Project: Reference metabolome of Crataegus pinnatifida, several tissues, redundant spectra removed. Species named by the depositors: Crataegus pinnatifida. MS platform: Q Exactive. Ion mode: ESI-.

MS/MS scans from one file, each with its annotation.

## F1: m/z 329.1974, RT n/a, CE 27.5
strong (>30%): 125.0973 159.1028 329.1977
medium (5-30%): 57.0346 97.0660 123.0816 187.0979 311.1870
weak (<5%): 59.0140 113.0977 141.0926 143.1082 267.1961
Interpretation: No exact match. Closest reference: Mono(2-ethyl-5-carboxypentyl) adipate, CCC(CCCC(=O)O)COC(=O)CCCCC(=O)O ([M-H]- 287.1500), shifted by +42.0470 (+C3H6). Formula C17H30O6, [M-H]-. The formula is firmer than the structure.
Peak formulas, by exact mass: m/z 113.0977 C7H13O- | m/z 123.0816 C8H11O- | m/z 125.0973 C8H13O- | m/z 143.1082 C8H15O2- | m/z 159.1028 C8H15O3- | m/z 187.0979 C9H15O4- | m/z 329.1977 precursor

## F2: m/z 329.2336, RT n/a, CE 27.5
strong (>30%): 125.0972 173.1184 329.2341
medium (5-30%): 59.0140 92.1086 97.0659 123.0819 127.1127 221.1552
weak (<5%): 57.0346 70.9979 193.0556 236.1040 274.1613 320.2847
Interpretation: The ion is C18H33O5-. Confidence 1.00.
Peak formulas, by exact mass: m/z 57.0346 C3H5O- | m/z 59.0140 C2H3O2- | m/z 97.0659 C6H9O- | m/z 123.0819 C8H11O- | m/z 125.0972 C8H13O- | m/z 127.1127 C8H15O- | m/z 173.1184 C9H17O3- | m/z 329.2341 precursor

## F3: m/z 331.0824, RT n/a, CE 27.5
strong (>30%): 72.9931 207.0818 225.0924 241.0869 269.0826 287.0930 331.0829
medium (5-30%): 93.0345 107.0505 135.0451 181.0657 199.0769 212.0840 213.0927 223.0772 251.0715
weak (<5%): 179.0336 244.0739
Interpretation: C17H15O7-; most likely C17H16O7 as [M-H]-. No structure assigned. Confidence 1.00.
Peak formulas, by exact mass: m/z 72.9931 C2HO3- | m/z 93.0345 C6H5O- | m/z 107.0505 C7H7O- | m/z 135.0451 C8H7O2- | m/z 181.0657 C13H9O- | m/z 199.0769 C13H11O2- | m/z 207.0818 C15H11O- | m/z 213.0927 C14H13O2- | m/z 223.0772 C15H11O2- | m/z 225.0924 C15H13O2- | m/z 241.0869 C15H13O3- loss of C2H2O4 | m/z 251.0715 C16H11O3- loss of CH4O4 | m/z 269.0826 C16H13O4- loss of CH2O3 | m/z 287.0930 C16H15O5- loss of CO2 | m/z 331.0829 precursor

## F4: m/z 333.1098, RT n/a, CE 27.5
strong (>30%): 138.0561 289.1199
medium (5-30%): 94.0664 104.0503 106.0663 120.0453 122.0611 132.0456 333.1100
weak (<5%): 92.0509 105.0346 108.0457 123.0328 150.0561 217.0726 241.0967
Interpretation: C16H17N2O6-; most likely C16H18N2O6 as [M-H]-. No structure assigned. Confidence 0.98.
Peak formulas, by exact mass: m/z 92.0509 C6H6N- | m/z 94.0664 C6H8N- | m/z 104.0503 C7H6N- | m/z 105.0346 C7H5O- | m/z 106.0663 C7H8N- | m/z 120.0453 C7H6NO- | m/z 122.0611 C7H8NO- | m/z 132.0456 C8H6NO- | m/z 138.0561 C7H8NO2- | m/z 289.1199 C15H17N2O4- loss of CO2 | m/z 333.1100 precursor

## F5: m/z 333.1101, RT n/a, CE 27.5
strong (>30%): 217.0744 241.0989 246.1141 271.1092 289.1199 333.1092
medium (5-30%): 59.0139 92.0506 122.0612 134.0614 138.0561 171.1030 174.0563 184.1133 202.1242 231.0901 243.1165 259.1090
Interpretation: C16H17N2O6-; most likely C16H18N2O6 as [M-H]-. No structure assigned. Confidence 0.96.
Peak formulas, by exact mass: m/z 59.0139 C2H3O2- | m/z 92.0506 C6H6N- | m/z 122.0612 C7H8NO- | m/z 134.0614 C8H8NO- | m/z 138.0561 C7H8NO2- | m/z 174.0563 C10H8NO2- | m/z 184.1133 C13H14N- | m/z 202.1242 C13H16NO- | m/z 217.0744 C12H11NO3-• | m/z 231.0901 C13H13NO3-• | m/z 241.0989 C14H13N2O2- loss of C2H4O4 | m/z 246.1141 C14H16NO3- loss of C2HNO3 | m/z 259.1090 C14H15N2O3- loss of C2H2O3 | m/z 271.1092 C15H15N2O3- loss of CH2O3 | m/z 289.1199 C15H17N2O4- loss of CO2 | m/z 333.1092 precursor

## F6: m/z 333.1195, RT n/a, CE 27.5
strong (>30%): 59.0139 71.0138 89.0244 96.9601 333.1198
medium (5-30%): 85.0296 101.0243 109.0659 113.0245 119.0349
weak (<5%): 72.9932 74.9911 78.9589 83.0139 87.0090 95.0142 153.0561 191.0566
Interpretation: C14H21O9-; most likely C14H22O9 as [M-H]-. No structure assigned. Confidence 0.97.
Peak formulas, by exact mass: m/z 59.0139 C2H3O2- | m/z 71.0138 C3H3O2- | m/z 72.9932 C2HO3- | m/z 85.0296 C4H5O2- | m/z 89.0244 C3H5O3- | m/z 101.0243 C4H5O3- | m/z 109.0659 C7H9O- | m/z 113.0245 C5H5O3- | m/z 119.0349 C4H7O4- | m/z 153.0561 C8H9O3- | m/z 191.0566 C7H11O6- | m/z 333.1198 precursor

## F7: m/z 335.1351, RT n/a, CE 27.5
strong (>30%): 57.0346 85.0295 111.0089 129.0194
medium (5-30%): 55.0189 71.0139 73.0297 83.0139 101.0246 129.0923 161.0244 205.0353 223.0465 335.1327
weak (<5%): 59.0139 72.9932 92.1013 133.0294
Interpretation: The ion is C14H23O9-. Confidence 1.00.
Peak formulas, by exact mass: m/z 55.0189 C3H3O- | m/z 57.0346 C3H5O- | m/z 71.0139 C3H3O2- | m/z 73.0297 C3H5O2- | m/z 83.0139 C4H3O2- | m/z 85.0295 C4H5O2- | m/z 101.0246 C4H5O3- | m/z 111.0089 C5H3O3- | m/z 129.0194 C5H5O4- | m/z 129.0923 C7H13O2- | m/z 161.0244 C9H5O3- | m/z 205.0353 C7H9O7- | m/z 223.0465 C7H11O8- | m/z 335.1327 precursor

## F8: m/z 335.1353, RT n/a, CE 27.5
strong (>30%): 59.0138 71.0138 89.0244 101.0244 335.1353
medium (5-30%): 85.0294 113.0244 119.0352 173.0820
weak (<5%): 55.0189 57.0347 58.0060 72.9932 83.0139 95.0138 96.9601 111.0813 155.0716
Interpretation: C14H23O9-; most likely C14H24O9 as [M-H]-. No structure assigned. Confidence 0.99.
Peak formulas, by exact mass: m/z 59.0138 C2H3O2- | m/z 71.0138 C3H3O2- | m/z 85.0294 C4H5O2- | m/z 89.0244 C3H5O3- | m/z 101.0244 C4H5O3- | m/z 113.0244 C5H5O3- | m/z 119.0352 C4H7O4- | m/z 173.0820 C8H13O4- | m/z 335.1353 precursor

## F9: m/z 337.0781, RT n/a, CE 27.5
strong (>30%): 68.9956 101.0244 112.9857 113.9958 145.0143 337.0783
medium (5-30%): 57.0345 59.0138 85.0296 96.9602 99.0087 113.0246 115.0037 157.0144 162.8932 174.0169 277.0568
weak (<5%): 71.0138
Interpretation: The ion is C12H17O11-. Confidence 1.00.
Peak formulas, by exact mass: m/z 57.0345 C3H5O- | m/z 59.0138 C2H3O2- | m/z 71.0138 C3H3O2- | m/z 85.0296 C4H5O2- | m/z 99.0087 C4H3O3- | m/z 101.0244 C4H5O3- | m/z 113.0246 C5H5O3- | m/z 113.9958 C4H2O4-• | m/z 115.0037 C4H3O4- | m/z 145.0143 C5H5O5- | m/z 157.0144 C6H5O5- | m/z 174.0169 C6H6O6-• | m/z 277.0568 C10H13O9- loss of C2H4O2 | m/z 337.0783 precursor

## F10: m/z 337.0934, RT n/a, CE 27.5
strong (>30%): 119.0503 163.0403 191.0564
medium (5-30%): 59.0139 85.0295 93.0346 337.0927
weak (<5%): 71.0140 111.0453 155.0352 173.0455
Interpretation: Putatively 1,3,4-trihydroxy-5-[(E)-3-(4-hydroxyphenyl)prop-2-enoyl]oxycyclohexane-1-carboxylic acid (C16H18O8, [M-H]-): C(=CC(=O)OC1CC(O)(C(=O)O)CC(O)C1O)c1ccc(O)cc1.
Peak formulas, by exact mass: m/z 59.0139 C2H3O2- acetate or sugar cross-ring ion | m/z 85.0295 C4H5O2- | m/z 93.0346 C6H5O- | m/z 111.0453 C6H7O2- | m/z 119.0503 C8H7O- | m/z 155.0352 C7H7O4- | m/z 163.0403 C9H7O3- coumarate | m/z 173.0455 C7H9O5- | m/z 191.0564 C7H11O6- quinate | m/z 337.0927 precursor

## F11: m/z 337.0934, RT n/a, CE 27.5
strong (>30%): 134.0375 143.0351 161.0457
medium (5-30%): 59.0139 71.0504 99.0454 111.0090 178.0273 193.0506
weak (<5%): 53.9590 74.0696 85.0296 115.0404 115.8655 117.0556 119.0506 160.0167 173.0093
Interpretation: The ion is C16H17O8-. Confidence 1.00.
Peak formulas, by exact mass: m/z 59.0139 C2H3O2- | m/z 71.0504 C4H7O- | m/z 99.0454 C5H7O2- | m/z 111.0090 C5H3O3- | m/z 115.0404 C5H7O3- | m/z 134.0375 C8H6O2-• | m/z 143.0351 C6H7O4- | m/z 161.0457 C6H9O5- | m/z 193.0506 C10H9O4-

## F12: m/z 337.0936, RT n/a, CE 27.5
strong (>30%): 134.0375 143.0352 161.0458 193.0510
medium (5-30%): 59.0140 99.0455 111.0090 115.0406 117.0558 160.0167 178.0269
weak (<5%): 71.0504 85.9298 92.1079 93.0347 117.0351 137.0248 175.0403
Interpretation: The ion is C16H17O8-. Likely class: Cinnamic acids and derivatives. Confidence 1.00.
Peak formulas, by exact mass: m/z 59.0140 C2H3O2- | m/z 71.0504 C4H7O- | m/z 99.0455 C5H7O2- | m/z 111.0090 C5H3O3- | m/z 115.0406 C5H7O3- | m/z 117.0558 C5H9O3- | m/z 134.0375 C8H6O2-• | m/z 143.0352 C6H7O4- | m/z 161.0458 C6H9O5- | m/z 175.0403 C10H7O3- | m/z 193.0510 C10H9O4-

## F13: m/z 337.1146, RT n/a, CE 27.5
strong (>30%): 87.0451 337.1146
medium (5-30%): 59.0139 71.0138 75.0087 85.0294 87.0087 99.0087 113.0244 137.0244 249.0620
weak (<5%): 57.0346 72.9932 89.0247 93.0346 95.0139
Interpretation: C13H21O10-; most likely C13H22O10 as [M-H]-. No structure assigned. Confidence 0.99.
Peak formulas, by exact mass: m/z 57.0346 C3H5O- | m/z 59.0139 C2H3O2- | m/z 71.0138 C3H3O2- | m/z 72.9932 C2HO3- | m/z 75.0087 C2H3O3- | m/z 85.0294 C4H5O2- | m/z 87.0087 C3H3O3- | m/z 87.0451 C4H7O2- | m/z 99.0087 C4H3O3- | m/z 113.0244 C5H5O3- | m/z 137.0244 C7H5O3- | m/z 249.0620 C9H13O8- loss of C4H8O2 | m/z 337.1146 precursor

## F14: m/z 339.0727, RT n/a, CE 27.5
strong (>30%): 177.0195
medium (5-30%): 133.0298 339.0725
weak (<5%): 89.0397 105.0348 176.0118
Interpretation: C15H16O9, seen as [M-H]-. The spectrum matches Esculin, O=c1ccc2cc(OC3OC(CO)C(O)C(O)C3O)c(O)cc2o1 (MSI level 2). The spectrum does not separate it from Cichoriin (O=c1ccc2cc(O)c(OC3OC(CO)C(O)C(O)C3O)cc2o1).
Peak formulas, by exact mass: m/z 89.0397 C7H5- | m/z 105.0348 C7H5O- | m/z 133.0298 C8H5O2- | m/z 177.0195 C9H5O4- | m/z 339.0725 precursor

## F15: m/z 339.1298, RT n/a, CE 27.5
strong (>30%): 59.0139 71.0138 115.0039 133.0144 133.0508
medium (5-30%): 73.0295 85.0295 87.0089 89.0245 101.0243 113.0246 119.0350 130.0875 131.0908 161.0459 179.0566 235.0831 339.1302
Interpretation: The ion is C13H23O10-. Confidence 1.00.
Peak formulas, by exact mass: m/z 59.0139 C2H3O2- | m/z 71.0138 C3H3O2- | m/z 73.0295 C3H5O2- | m/z 85.0295 C4H5O2- | m/z 87.0089 C3H3O3- | m/z 89.0245 C3H5O3- | m/z 101.0243 C4H5O3- | m/z 113.0246 C5H5O3- | m/z 115.0039 C4H3O4- | m/z 119.0350 C4H7O4- | m/z 133.0144 C4H5O5- | m/z 133.0508 C5H9O4- | m/z 161.0459 C6H9O5- | m/z 179.0566 C6H11O6- | m/z 235.0831 C9H15O7- | m/z 339.1302 precursor

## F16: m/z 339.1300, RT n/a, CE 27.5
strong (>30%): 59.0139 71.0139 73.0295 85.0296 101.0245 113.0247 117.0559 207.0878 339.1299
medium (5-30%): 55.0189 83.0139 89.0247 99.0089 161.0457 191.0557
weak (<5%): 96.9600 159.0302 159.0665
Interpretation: Level 3: related to the [M-H]- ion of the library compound, CCCOC1OC(CO)C(O)C(O)C1OC1OCC(O)C(O)C1O, with -CH2 (-14.0157 Da). So [M-H]- of C13H24O10. Likely change: one CH2 fewer (demethylated form or lower homolog). The scaffold is a hypothesis.
Peak formulas, by exact mass: m/z 55.0189 C3H3O- | m/z 59.0139 C2H3O2- | m/z 71.0139 C3H3O2- | m/z 73.0295 C3H5O2- | m/z 83.0139 C4H3O2- | m/z 85.0296 C4H5O2- | m/z 89.0247 C3H5O3- | m/z 99.0089 C4H3O3- | m/z 101.0245 C4H5O3- | m/z 113.0247 C5H5O3- | m/z 159.0302 C6H7O5- | m/z 161.0457 C6H9O5- | m/z 191.0557 C7H11O6- | m/z 207.0878 C8H15O6- | m/z 339.1299 precursor

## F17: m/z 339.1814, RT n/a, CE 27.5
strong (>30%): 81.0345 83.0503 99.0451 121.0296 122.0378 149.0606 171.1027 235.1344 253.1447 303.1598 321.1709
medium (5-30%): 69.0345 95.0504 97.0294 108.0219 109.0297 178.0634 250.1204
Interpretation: C18H27O6-; most likely C18H28O6 as [M-H]-. No structure assigned. Confidence 0.98.
Peak formulas, by exact mass: m/z 69.0345 C4H5O- | m/z 81.0345 C5H5O- | m/z 83.0503 C5H7O- | m/z 95.0504 C6H7O- | m/z 97.0294 C5H5O2- | m/z 99.0451 C5H7O2- | m/z 108.0219 C6H4O2-• | m/z 109.0297 C6H5O2- | m/z 121.0296 C7H5O2- | m/z 122.0378 C7H6O2-• | m/z 149.0606 C9H9O2- | m/z 171.1027 C9H15O3- | m/z 178.0634 C10H10O3-• | m/z 235.1344 C14H19O3- | m/z 250.1204 C14H18O4-• | m/z 253.1447 C14H21O4- loss of C4H6O2 | m/z 303.1598 C18H23O4- loss of 2 H2O | m/z 321.1709 C18H25O5- loss of H2O

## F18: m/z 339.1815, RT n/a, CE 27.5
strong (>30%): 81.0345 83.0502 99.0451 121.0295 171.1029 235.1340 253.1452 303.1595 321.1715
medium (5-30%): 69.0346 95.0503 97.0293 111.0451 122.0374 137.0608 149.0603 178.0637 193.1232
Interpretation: C18H27O6-; most likely C18H28O6 as [M-H]-. No structure assigned. Confidence 0.99.
Peak formulas, by exact mass: m/z 69.0346 C4H5O- | m/z 81.0345 C5H5O- | m/z 83.0502 C5H7O- | m/z 95.0503 C6H7O- | m/z 97.0293 C5H5O2- | m/z 99.0451 C5H7O2- | m/z 111.0451 C6H7O2- | m/z 121.0295 C7H5O2- | m/z 122.0374 C7H6O2-• | m/z 137.0608 C8H9O2- | m/z 149.0603 C9H9O2- | m/z 171.1029 C9H15O3- | m/z 178.0637 C10H10O3-• | m/z 193.1232 C12H17O2- | m/z 235.1340 C14H19O3- | m/z 253.1452 C14H21O4- loss of C4H6O2 | m/z 303.1595 C18H23O4- loss of 2 H2O | m/z 321.1715 C18H25O5- loss of H2O

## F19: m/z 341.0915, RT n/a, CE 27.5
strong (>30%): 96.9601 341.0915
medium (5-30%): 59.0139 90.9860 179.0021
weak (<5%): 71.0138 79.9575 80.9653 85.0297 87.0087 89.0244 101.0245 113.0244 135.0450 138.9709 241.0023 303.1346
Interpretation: C12H21O9S-; most likely C12H22O9S as [M-H]-. No structure assigned. Confidence 0.96.
Peak formulas, by exact mass: m/z 59.0139 C2H3O2- | m/z 71.0138 C3H3O2- | m/z 87.0087 C3H3O3- | m/z 89.0244 C3H5O3- | m/z 90.9860 C2H3O2S- | m/z 96.9601 HO4S- | m/z 179.0021 C5H7O5S- | m/z 341.0915 precursor

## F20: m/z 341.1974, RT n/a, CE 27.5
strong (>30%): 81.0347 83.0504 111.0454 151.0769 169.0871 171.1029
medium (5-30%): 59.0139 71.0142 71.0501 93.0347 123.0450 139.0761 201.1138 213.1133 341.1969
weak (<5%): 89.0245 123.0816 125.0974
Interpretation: The ion is C18H29O6-. Confidence 1.00.
Peak formulas, by exact mass: m/z 59.0139 C2H3O2- | m/z 71.0142 C3H3O2- | m/z 71.0501 C4H7O- | m/z 81.0347 C5H5O- | m/z 83.0504 C5H7O- | m/z 89.0245 C3H5O3- | m/z 93.0347 C6H5O- | m/z 111.0454 C6H7O2- | m/z 123.0450 C7H7O2- | m/z 123.0816 C8H11O- | m/z 125.0974 C8H13O- | m/z 139.0761 C8H11O2- | m/z 151.0769 C9H11O2- | m/z 169.0871 C9H13O3- | m/z 171.1029 C9H15O3- | m/z 201.1138 C10H17O4- | m/z 213.1133 C11H17O4- | m/z 341.1969 precursor
